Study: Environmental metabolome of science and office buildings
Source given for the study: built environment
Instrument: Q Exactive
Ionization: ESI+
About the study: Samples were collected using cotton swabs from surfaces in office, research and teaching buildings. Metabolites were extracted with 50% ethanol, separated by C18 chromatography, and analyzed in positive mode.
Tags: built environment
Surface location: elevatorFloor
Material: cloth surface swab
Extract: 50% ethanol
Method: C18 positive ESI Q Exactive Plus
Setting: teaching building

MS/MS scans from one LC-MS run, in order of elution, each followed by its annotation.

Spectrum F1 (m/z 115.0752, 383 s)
115.075,100(C6H11O2+ (precursor))  96.081,1  79.054,1  72.052,1  71.049,38(C4H7O+ loss of C2H4O)  70.065,1  69.070,2(C5H9+ loss of CH2O2)  53.002,1
-> Ion formula C6H11O2+; adduct and structure open. Confidence 1.00.

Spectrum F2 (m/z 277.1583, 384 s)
277.158,100(C20H21O+ (precursor))  259.205,2  259.172,3  235.111,3(C17H15O+ loss of C3H6)  221.096,4(C16H13O+ loss of C4H8)  207.080,2(C15H11O+ loss of C5H10)  135.116,3(C10H15+)  121.101,3(C9H13+)  109.101,3(C8H13+)  107.085,3(C8H11+)  95.085,4(C7H11+)  93.070,3(C7H9+)  81.070,4(C6H9+)  69.070,2(C5H9+)
-> Tentative composition C20H21O+. Confidence 0.62.

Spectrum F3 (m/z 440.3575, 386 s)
423.332,7(C22H47O7+ loss of NH3)  253.164,6(C11H25O6+)  229.216,14(C14H29O2+)  195.122,13(C8H19O5+)  177.112,11(C8H17O4+)  171.174,17(C11H23O+)  133.086,12(C6H13O3+)  117.091,5(C6H13O2+)  113.132,6(C8H17+)  89.060,27(C4H9O2+)  72.089,3  71.085,100(C5H11+)  59.049,31(C3H7O+)  57.070,60(C4H9+)
-> Likely formula C22H46O7 ([M+NH4]+, ion C22H50NO7+). Class: Organooxygen compounds. Confidence 0.99.
Ranked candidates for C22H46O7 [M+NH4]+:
- CCCCCCCCOCC(C)OCC(C)OCCOCCOCCOCCO (in silico) 0.19
- CCCCC(CC)COCC(C)OCC(C)OCCOCCOCCOCCO (in silico) 0.03
- none of these 0.78

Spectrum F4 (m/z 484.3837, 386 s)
467.361,5  297.190,7(C13H29O7+)  239.149,13(C10H23O6+)  229.216,13(C14H29O2+)  177.112,7(C8H17O4+)  171.174,19(C11H23O+)  133.086,34(C6H13O3+)  117.091,4(C6H13O2+)  113.132,7(C8H17+)  89.060,33(C4H9O2+)  72.089,3  71.085,100(C5H11+)  59.049,32(C3H7O+)  57.070,63(C4H9+)
-> Likely formula C24H50O8 ([M+NH4]+, ion C24H54NO8+). Class: Organooxygen compounds. Confidence 0.99.
Ranked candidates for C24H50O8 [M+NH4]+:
- CCCCCCCCOCC(C)OCC(C)OCCOCCOCCOCCOCCO (in silico) 0.13
- CCCCC(CC)COCC(C)OCC(C)OCCOCCOCCOCCOCCO (in silico) 0.03
- none of these 0.84

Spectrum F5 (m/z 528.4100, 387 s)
528.410,4(C26H58NO9+ (precursor))  511.387,4  341.217,7(C15H33O8+)  283.175,17(C12H27O7+)  229.216,13(C14H29O2+)  177.112,15(C8H17O4+)  171.174,18(C11H23O+)  133.086,32(C6H13O3+)  117.091,5(C6H13O2+)  113.132,7(C8H17+)  89.060,45(C4H9O2+)  71.086,100(C5H11+)  59.049,29(C3H7O+)  57.070,59(C4H9+)
-> Likely formula C26H54O9 ([M+NH4]+, ion C26H58NO9+). Class: Organooxygen compounds. Confidence 0.98.
Ranked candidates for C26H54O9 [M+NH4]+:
- CCCCCCCCOCC(C)OCC(C)OCCOCCOCCOCCOCCOCCO (in silico) 0.11
- CCCCCCCCCCOCCOCCOCCOCCOCCOCCOCCOCCO 0.03
- CCCCC(CC)COCC(C)OCC(C)OCCOCCOCCOCCOCCOCCO (in silico) 0.03
- none of these 0.83

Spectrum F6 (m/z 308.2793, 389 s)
291.255,24  291.196,15  291.137,19  266.161,12  151.096,77(C6H15O4+)  133.086,27  109.101,12(C8H13+)  107.085,11(C8H11+)  95.085,19(C7H11+)  89.060,100  85.101,26(C6H13+)  81.070,14(C6H9+)  71.085,35(C5H11+)  57.070,29(C4H9+)
-> Likely formula C16H34O4 ([M+NH4]+, ion C16H38NO4+). Class: Organooxygen compounds. Confidence 0.94.
Ranked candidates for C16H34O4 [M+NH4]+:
- 2-[2-(2-decoxyethoxy)ethoxy]ethanol, CCCCCCCCCCOCCOCCOCCO 0.32
- 2-[2-[2-(7-methylnonoxy)ethoxy]ethoxy]ethanol, CCC(C)CCCCCCOCCOCCOCCO 0.06
- 2-[2-[2-(8-methylnonoxy)ethoxy]ethoxy]ethanol, CC(C)CCCCCCCOCCOCCOCCO 0.05
- 2-[2-[2-(3-methylnonoxy)ethoxy]ethoxy]ethanol, CCCCCCC(C)CCOCCOCCOCCO 0.04
- 2-[2-[2-(2-methylnonoxy)ethoxy]ethoxy]ethanol, CCCCCCCC(C)COCCOCCOCCO 0.03
- none of these 0.50

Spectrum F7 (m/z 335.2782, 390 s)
335.280,8(C18H39O5+ (precursor))  317.153,5  291.174,9  195.123,25(C8H19O5+)  177.112,6  151.096,5(C6H15O4+)  133.086,33  130.086,6  107.070,7(C4H11O3+)  89.060,100  85.101,26(C6H13+)  83.085,4(C6H11+)  71.085,31(C5H11+)  57.070,28(C4H9+)
-> Ion formula C18H39O5+; adduct and structure open. Class: Organooxygen compounds. Confidence 1.00.

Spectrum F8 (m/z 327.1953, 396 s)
327.195,59(C21H27O3+ (precursor))  310.187,14  309.219,9  309.185,100(C21H25O2+ loss of H2O)  281.190,23(C20H25O+ loss of CH2O2)  267.174,14(C19H23O+ loss of C2H4O2)  263.179,9(C20H23+ loss of CH2O2 + H2O)  109.101,9(C8H13+)  97.101,11(C7H13+)  95.085,16(C7H11+)  83.085,10(C6H11+)  81.070,13(C6H9+)  69.070,11(C5H9+)  57.070,10(C4H9+)
-> Ion formula C21H27O3+; adduct and structure open. Confidence 1.00.
